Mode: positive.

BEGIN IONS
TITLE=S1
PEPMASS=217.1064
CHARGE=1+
99.044 999 C5H7O2+
69.070 679 C5H9+
155.070 522 C8H11O3+ loss of C2H6O2
217.106 465 C10H17O5+ (precursor)
170.913 464
173.080 430 C8H13O4+ loss of C2H4O
111.117 392 C8H15+
145.049 319 C6H9O4+ loss of C4H8O
111.044 262 C6H7O2+
188.924 261
END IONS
Level 4: C10H16O5 | [M+H]+. Eluted at 2.3 min.

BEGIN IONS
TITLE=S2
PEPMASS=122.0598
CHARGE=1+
122.060 999 C7H8NO+ (precursor)
94.065 296 C6H8N+ loss of CO
79.055 104 C6H7+ loss of HNCO
95.049 100 C6H7O+ loss of HCN
81.070 65
67.055 50 C5H7+ loss of C2HNO
105.034 32 C7H5O+ loss of NH3
80.050 30 C5H6N+ loss of C2H2O
95.086 17
93.057 15
END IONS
The ion is C7H8NO+. (p = 1.00). Eluted at 2.3 min.

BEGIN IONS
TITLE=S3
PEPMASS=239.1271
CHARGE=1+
105.034 999 C7H5O+
163.075 789 C10H11O2+ loss of C3H8O2
193.930 390
59.050 317 C3H7O+
170.914 199
188.925 150
211.940 76
91.055 74 C7H7+
139.076 58 C8H11O2+
149.060 50 C9H9O2+ loss of C4H10O2
END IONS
Ion C13H19O4+, likely [M+H]+ of C13H18O4; structure open. (p = 0.95). Eluted at 2.4 min.
Ranked candidates for C13H18O4 [M+H]+: 14% 2-[2-(2-methoxyethoxy)ethoxy]-1-phenylethanone, COCCOCCOCC(=O)c1ccccc1; 9% 1-(2-hydroxypropoxy)propan-2-yl benzoate, CC(O)COCC(C)OC(=O)c1ccccc1; 77% none of these

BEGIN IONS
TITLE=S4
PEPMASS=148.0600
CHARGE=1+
84.045 999 C4H6NO+ loss of CH2O2 + H2O
130.050 327 C5H8NO3+ loss of H2O
102.055 251 C4H8NO2+ loss of CH2O2
121.028 248
73.065 124
148.060 90 C5H10NO4+ (precursor)
59.050 84
85.048 52
130.007 28
93.034 28
END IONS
C5H9NO4, seen as [M+H]+. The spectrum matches glutamic acid, NC(CCC(=O)O)C(=O)O (MSI level 2). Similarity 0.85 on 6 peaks. Eluted at 2.3 min.

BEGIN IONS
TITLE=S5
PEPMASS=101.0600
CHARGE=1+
83.050 999 C5H7O+ loss of H2O
55.055 997 C4H7+ loss of CH2O2
101.060 784 C5H9O2+ (precursor)
59.050 530 C3H7O+ loss of C2H2O
85.029 466 C4H5O2+ loss of CH4
84.045 213
74.061 163
74.097 68
57.034 66 C3H5O+ loss of C2H4O
56.965 57
END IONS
Ion C5H9O2+, likely [M+H]+ of C5H8O2; structure open. (p = 0.97). Eluted at 2.3 min.
Ranked candidates for C5H8O2 [M+H]+: 35% Acetylacetone, CC(=O)CC(C)=O; 10% 4-Oxopentanal, CC(=O)CCC=O; 9% Glutaraldehyde, O=CCCCC=O; 46% none of these

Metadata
The study covers: Bacteria, Fungi
MS platform: Q Exactive Plus
Preparation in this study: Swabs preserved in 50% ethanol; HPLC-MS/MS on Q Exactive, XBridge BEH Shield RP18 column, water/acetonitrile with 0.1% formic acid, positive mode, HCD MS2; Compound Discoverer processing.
Material: building material coupon swab
Setting: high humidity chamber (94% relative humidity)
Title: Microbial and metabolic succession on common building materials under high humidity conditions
Tags: metabolomics, built environment
Repository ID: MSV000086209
